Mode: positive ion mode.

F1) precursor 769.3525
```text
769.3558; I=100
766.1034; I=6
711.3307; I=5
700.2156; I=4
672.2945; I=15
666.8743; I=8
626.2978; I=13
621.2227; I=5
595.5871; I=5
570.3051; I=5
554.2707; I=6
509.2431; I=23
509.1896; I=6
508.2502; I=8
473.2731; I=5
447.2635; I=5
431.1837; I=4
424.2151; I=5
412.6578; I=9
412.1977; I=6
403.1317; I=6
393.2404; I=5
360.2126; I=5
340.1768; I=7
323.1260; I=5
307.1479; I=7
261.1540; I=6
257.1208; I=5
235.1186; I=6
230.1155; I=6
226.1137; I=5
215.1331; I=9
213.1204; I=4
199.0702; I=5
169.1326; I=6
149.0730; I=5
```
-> C39H50N6NaO9+; most likely C39H50N6O9 as [M+Na]+. No structure assigned. Likely class: Polypeptides. This ion alone may not settle the call. Elutes at 223 s.

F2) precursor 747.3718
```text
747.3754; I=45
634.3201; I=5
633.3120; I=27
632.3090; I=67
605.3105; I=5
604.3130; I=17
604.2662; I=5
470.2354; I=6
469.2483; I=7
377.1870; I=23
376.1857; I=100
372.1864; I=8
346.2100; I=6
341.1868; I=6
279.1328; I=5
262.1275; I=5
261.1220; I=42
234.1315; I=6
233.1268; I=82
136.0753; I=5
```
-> Peaks explained: 634.3201 C34H44N5O7+, 632.3090 C34H42N5O7+, 261.1220 C14H17N2O3+, 233.1268 C13H17N2O2+, 136.0753 C8H10NO+. C39H51N6O9+; most likely C39H50N6O9 as [M+H]+. No structure assigned. Likely class: Polypeptides. Elutes at 223 s.
Candidates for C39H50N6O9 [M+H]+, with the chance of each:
  CC(C)CC(NC(=O)C(Cc1ccccc1)NC(=O)C1CCC(=O)N1)C(=O)N1CCCC1C(=O)NC(Cc1ccc(O)cc1)C(=O)N1CCCC1C(=O)O (in silico), p=0.18
  something else, p=0.82

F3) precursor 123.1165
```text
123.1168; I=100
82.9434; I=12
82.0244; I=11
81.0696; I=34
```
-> Ion formula C9H15+; adduct and structure open. Elutes at 297 s.

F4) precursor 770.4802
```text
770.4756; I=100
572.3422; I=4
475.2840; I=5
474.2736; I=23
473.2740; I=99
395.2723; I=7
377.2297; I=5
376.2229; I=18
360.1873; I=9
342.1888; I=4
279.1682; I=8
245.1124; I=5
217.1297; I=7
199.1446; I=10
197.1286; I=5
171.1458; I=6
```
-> C40H64N7O8+; most likely C40H63N7O8 as [M+H]+. No structure assigned. Likely class: Polypeptides. Elutes at 226 s.
Candidates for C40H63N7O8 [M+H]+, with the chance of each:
  CC(C)CC(NC(=O)C(Cc1ccccc1)NC(=O)C1CCCN1C(=O)C1CCCN1C(=O)C(NC(=O)C(NC(=O)C(N)C(C)C)C(C)C)C(C)C)C(=O)O (in silico), p=0.15
  something else, p=0.85

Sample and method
Organism: Staphylococcus aureus
MS platform: maXis
Clinical group: atopic dermatitis
Material: bacterial isolate extract
Extract: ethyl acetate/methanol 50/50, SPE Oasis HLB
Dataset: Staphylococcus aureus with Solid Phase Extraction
Tags: metabolomics, LC-MS
Accession: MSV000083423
